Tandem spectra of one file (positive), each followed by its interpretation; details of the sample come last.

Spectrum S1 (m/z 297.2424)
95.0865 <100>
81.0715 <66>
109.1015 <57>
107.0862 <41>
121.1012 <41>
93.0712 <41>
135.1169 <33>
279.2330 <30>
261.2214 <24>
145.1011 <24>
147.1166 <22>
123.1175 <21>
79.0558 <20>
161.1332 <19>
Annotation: Composition C18H33O3+; not identified further. (p = 1.00). Retention 364 s.
Fragment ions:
- 279.2330 C18H31O2+
- 261.2214 C18H29O+
- 161.1332 C12H17+
- 147.1166 C11H15+
- 145.1011 C11H13+
- 135.1169 C10H15+
- 123.1175 C9H15+
- 121.1012 C9H13+
- 109.1015 C8H13+
- 107.0862 C8H11+
- 95.0865 C7H11+

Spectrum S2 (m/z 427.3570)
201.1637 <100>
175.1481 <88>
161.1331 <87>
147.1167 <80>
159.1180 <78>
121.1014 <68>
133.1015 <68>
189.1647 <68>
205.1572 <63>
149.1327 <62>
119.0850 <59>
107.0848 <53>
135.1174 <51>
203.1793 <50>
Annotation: Composition C29H47O2+; not identified further. (p = 1.00). Retention 424 s.
Fragment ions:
- 203.1793 C15H23+
- 201.1637 C15H21+
- 189.1647 C14H21+
- 175.1481 C13H19+
- 161.1331 C12H17+
- 159.1180 C12H15+
- 149.1327 C11H17+
- 147.1167 C11H15+
- 135.1174 C10H15+
- 133.1015 C10H13+
- 121.1014 C9H13+
- 119.0850 C9H11+

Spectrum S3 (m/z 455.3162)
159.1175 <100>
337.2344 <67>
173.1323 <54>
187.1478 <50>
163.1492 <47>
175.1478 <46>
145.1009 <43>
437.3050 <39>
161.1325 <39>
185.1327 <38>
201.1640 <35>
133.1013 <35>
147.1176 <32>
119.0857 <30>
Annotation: Composition C29H43O4+; not identified further. (p = 0.99). Retention 342 s.
Fragment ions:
- 437.3050 C29H41O3+
- 201.1640 C15H21+
- 187.1478 C14H19+
- 185.1327 C14H17+
- 175.1478 C13H19+
- 173.1323 C13H17+
- 163.1492 C12H19+
- 161.1325 C12H17+
- 159.1175 C12H15+
- 147.1176 C11H15+
- 145.1009 C11H13+
- 133.1013 C10H13+
- 119.0857 C9H11+

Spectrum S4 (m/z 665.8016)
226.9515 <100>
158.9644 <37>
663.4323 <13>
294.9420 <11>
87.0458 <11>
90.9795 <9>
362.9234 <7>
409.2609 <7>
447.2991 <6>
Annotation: Not annotated. Retention 669 s.

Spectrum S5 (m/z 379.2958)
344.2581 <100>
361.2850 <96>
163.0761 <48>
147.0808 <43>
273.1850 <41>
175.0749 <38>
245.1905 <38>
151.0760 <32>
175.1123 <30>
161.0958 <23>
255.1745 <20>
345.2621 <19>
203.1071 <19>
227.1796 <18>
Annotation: Tentative composition C22H39N2O3+. (p = 0.54). Retention 324 s.
Fragment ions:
- 361.2850 C22H37N2O2+
- 344.2581 C22H34NO2+
- 245.1905 C17H25O+
- 203.1071 C13H15O2+
- 175.1123 C12H15O+
- 175.0749 C11H11O2+
- 163.0761 C10H11O2+
- 161.0958 C11H13O+
- 151.0760 C9H11O2+
- 147.0808 C10H11O+

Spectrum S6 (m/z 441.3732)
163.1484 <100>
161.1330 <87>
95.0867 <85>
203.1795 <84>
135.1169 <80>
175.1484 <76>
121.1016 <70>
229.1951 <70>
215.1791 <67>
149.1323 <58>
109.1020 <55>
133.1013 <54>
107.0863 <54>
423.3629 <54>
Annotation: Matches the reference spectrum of Soyaspongenol C. Formula C30H48O2, ion [M+H]+, structure CC1(C)C=CC2(C)CCC3(C)C(=CCC4C5(C)CCC(O)C(C)(CO)C5CCC43C)C2C1. Retention 464 s.
Fragment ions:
- 423.3629 C30H47O+
- 229.1951 C17H25+
- 215.1791 C16H23+
- 203.1795 C15H23+
- 175.1484 C13H19+
- 163.1484 C12H19+
- 161.1330 C12H17+
- 149.1323 C11H17+
- 135.1169 C10H15+
- 133.1013 C10H13+
- 121.1016 C9H13+
- 109.1020 C8H13+
- 107.0863 C8H11+
- 95.0867 C7H11+

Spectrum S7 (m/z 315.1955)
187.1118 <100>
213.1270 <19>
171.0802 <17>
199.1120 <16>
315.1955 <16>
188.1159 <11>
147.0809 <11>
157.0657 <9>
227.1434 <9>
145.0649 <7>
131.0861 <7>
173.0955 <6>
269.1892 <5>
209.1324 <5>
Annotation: C20H26O3, seen as [M+H]+. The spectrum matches 1,4a-dimethyl-9-oxo-7-propan-2-yl-3,4,10,10a-tetrahydro-2H-phenanthrene-1-carboxylic acid, CC(C)c1ccc2c(c1)C(=O)CC1C(C)(C(=O)O)CCCC21C (MSI level 2). Retention 406 s.
Fragment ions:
- 315.1955 precursor
- 227.1434 C16H19O+
- 213.1270 C15H17O+
- 209.1324 C16H17+
- 199.1120 C14H15O+
- 187.1118 C13H15O+
- 171.0802 C12H11O+
- 157.0657 C11H9O+
- 147.0809 C10H11O+
- 145.0649 C10H9O+
- 131.0861 C10H11+

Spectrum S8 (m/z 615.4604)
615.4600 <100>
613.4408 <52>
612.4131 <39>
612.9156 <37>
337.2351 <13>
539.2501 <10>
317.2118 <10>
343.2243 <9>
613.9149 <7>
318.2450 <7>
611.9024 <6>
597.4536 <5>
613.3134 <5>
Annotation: No annotation. Retention 531 s.

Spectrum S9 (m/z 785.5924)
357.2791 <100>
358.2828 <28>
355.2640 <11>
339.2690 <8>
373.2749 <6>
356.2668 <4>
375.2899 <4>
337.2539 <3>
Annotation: Composition C48H81O8+; not identified further. Class: Steroids and steroid derivatives. (p = 1.00). Retention 391 s.
Possible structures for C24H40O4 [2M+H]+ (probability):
- 0.30 Deoxycholic acid, CC(CCC(=O)O)C1CCC2C3CCC4CC(O)CCC4(C)C3CC(O)C12C
- 0.13 ChenoDeoxyCholic acid, CC(CCC(=O)O)C1CCC2C3C(O)CC4CC(O)CCC4(C)C3CCC12C
- 0.05 Hyodeoxycholic acid, CC(CCC(=O)O)C1CCC2C3CC(O)C4CC(O)CCC4(C)C3CCC12C
- 0.04 CC(CCC(=O)O)C1CCC2C3CCC4CC(O)CCC4(C)C3C(O)CC12C
- 0.03 1beta,3alpha-Dihydroxy-5beta-cholan-24-oic Acid, CC(CCC(=O)O)C1CCC2C3CCC4CC(O)CC(O)C4(C)C3CCC12C
- 0.45 other
Fragment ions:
- 373.2749 C24H37O3+
- 357.2791 C24H37O2+
- 355.2640 C24H35O2+
- 339.2690 C24H35O+

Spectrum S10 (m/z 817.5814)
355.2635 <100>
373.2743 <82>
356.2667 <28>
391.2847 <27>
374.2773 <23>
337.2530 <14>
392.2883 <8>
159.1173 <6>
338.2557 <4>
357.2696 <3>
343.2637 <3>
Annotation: Composition C48H81O10+; not identified further. Class: Steroids and steroid derivatives. (p = 1.00). Retention 330 s.
Possible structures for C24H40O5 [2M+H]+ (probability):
- 0.30 cholic acid, CC(CCC(=O)O)C1CCC2C3C(O)CC4CC(O)CCC4(C)C3CC(O)C12C
- 0.70 other
Fragment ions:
- 391.2847 C24H39O4+
- 373.2743 C24H37O3+
- 355.2635 C24H35O2+
- 337.2530 C24H33O+
- 159.1173 C12H15+

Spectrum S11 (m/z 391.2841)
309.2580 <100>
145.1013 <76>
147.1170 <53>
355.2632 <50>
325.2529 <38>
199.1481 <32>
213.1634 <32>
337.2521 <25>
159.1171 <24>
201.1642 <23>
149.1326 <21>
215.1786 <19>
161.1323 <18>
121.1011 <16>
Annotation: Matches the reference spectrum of 12-Ketolithocholic acid. Formula C24H38O4, ion [M+H]+, structure C(CC(C)C1CCC2C3CCC4CC(O)CCC4(C)C3CC(=O)C12C)C(=O)O. Class: Steroids and steroid derivatives. Retention 378 s.
Fragment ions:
- 355.2632 C24H35O2+
- 337.2521 C24H33O+
- 309.2580 C23H33+
- 213.1634 C16H21+
- 201.1642 C15H21+
- 199.1481 C15H19+
- 161.1323 C12H17+
- 159.1171 C12H15+
- 149.1326 C11H17+
- 147.1170 C11H15+
- 145.1013 C11H13+
- 121.1011 C9H13+

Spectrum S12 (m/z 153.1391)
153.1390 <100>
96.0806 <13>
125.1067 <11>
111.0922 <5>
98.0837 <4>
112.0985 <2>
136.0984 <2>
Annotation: Composition C9H17N2+; not identified further. Class: Azepanes. (p = 1.00). Retention 734 s.
Fragment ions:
- 153.1390 precursor
- 125.1067 C7H13N2+
- 111.0922 C6H11N2+
- 96.0806 C6H10N+

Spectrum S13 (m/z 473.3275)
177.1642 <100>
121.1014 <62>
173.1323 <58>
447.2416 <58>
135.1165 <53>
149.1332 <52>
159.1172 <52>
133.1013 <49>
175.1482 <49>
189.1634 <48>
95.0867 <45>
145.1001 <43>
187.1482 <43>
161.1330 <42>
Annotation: Tentative composition C29H45O5+. (p = 0.53). Retention 362 s.
Fragment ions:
- 189.1634 C14H21+
- 187.1482 C14H19+
- 177.1642 C13H21+
- 175.1482 C13H19+
- 173.1323 C13H17+
- 161.1330 C12H17+
- 159.1172 C12H15+
- 149.1332 C11H17+
- 135.1165 C10H15+
- 133.1013 C10H13+
- 121.1014 C9H13+
- 95.0867 C7H11+

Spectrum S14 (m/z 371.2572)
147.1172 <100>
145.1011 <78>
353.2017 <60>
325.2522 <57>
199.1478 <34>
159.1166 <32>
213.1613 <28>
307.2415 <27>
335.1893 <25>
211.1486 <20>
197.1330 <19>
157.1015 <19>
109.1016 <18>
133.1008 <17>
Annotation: Composition C24H35O3+; not identified further. Class: Steroids and steroid derivatives. (p = 1.00). Retention 375 s.
Possible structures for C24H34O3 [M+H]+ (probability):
- 0.10 CC(CCC(=O)O)C1CCC2C3C=CC4C=CCCC4(C)C3CC(=O)C12C (in silico)
- 0.04 3-Oxo-5beta-chola-8(14),11-dien-24-oic Acid, CC(CCC(=O)O)C1CCC2=C3CCC4CC(=O)CCC4(C)C3C=CC21C
- 0.86 other
Fragment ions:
- 325.2522 C23H33O+
- 211.1486 C16H19+
- 199.1478 C15H19+
- 197.1330 C15H17+
- 159.1166 C12H15+
- 157.1015 C12H13+
- 147.1172 C11H15+
- 145.1011 C11H13+
- 133.1008 C10H13+
- 109.1016 C8H13+

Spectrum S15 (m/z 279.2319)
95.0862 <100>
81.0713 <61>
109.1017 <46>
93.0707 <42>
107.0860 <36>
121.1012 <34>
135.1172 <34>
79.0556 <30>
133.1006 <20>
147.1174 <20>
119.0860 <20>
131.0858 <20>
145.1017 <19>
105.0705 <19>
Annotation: Composition C18H31O2+; not identified further. (p = 1.00). Retention 365 s.
Fragment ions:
- 147.1174 C11H15+
- 145.1017 C11H13+
- 135.1172 C10H15+
- 133.1006 C10H13+
- 131.0858 C10H11+
- 121.1012 C9H13+
- 119.0860 C9H11+
- 109.1017 C8H13+
- 107.0860 C8H11+
- 105.0705 C8H9+
- 95.0862 C7H11+
- 93.0707 C7H9+

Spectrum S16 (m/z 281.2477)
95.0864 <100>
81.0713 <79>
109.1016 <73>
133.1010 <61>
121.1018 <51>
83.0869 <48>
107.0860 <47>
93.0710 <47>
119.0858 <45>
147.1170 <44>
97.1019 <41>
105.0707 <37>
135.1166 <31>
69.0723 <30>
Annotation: Composition C18H33O2+; not identified further. (p = 1.00). Retention 428 s.
Fragment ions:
- 147.1170 C11H15+
- 135.1166 C10H15+
- 133.1010 C10H13+
- 121.1018 C9H13+
- 119.0858 C9H11+
- 109.1016 C8H13+
- 107.0860 C8H11+
- 105.0707 C8H9+
- 97.1019 C7H13+
- 95.0864 C7H11+
- 93.0710 C7H9+

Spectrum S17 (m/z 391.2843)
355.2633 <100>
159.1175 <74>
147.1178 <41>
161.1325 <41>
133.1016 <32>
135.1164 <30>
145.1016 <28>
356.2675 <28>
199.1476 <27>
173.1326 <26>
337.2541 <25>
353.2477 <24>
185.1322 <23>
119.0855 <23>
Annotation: Composition C24H39O4+; not identified further. Class: Steroids and steroid derivatives. (p = 1.00). Retention 327 s.
Fragment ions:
- 355.2633 C24H35O2+
- 337.2541 C24H33O+
- 185.1322 C14H17+
- 173.1326 C13H17+
- 161.1325 C12H17+
- 159.1175 C12H15+
- 147.1178 C11H15+
- 145.1016 C11H13+
- 135.1164 C10H15+
- 133.1016 C10H13+
- 119.0855 C9H11+

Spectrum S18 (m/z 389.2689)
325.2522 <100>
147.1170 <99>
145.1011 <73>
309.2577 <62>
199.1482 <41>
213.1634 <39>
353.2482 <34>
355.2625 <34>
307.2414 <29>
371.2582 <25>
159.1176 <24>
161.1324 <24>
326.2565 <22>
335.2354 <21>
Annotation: Composition C24H37O4+; not identified further. Class: Steroids and steroid derivatives. (p = 1.00). Retention 375 s.
Fragment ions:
- 371.2582 C24H35O3+
- 353.2482 C24H33O2+
- 325.2522 C23H33O+
- 309.2577 C23H33+
- 213.1634 C16H21+
- 199.1482 C15H19+
- 161.1324 C12H17+
- 159.1176 C12H15+
- 147.1170 C11H15+
- 145.1011 C11H13+

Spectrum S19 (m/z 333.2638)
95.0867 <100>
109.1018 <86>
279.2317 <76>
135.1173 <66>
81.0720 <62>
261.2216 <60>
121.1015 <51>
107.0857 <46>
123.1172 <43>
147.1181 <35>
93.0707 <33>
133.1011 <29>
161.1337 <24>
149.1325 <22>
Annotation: C18H37O5+; most likely C18H36O5 as [M+H]+. No structure assigned. Class: Fatty Acyls. (p = 0.98). Retention 313 s.
Fragment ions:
- 279.2317 C18H31O2+
- 261.2216 C18H29O+
- 161.1337 C12H17+
- 149.1325 C11H17+
- 147.1181 C11H15+
- 135.1173 C10H15+
- 133.1011 C10H13+
- 123.1172 C9H15+
- 121.1015 C9H13+
- 109.1018 C8H13+
- 107.0857 C8H11+
- 95.0867 C7H11+
- 93.0707 C7H9+

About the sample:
Species: Mus musculus
Mass spectrometer: maXis
Study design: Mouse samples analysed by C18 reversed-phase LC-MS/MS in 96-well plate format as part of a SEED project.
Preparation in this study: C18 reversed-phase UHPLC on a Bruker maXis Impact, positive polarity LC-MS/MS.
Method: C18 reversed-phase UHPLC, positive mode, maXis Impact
Title: SEED - select analysis files
Keywords: SEED
Accession: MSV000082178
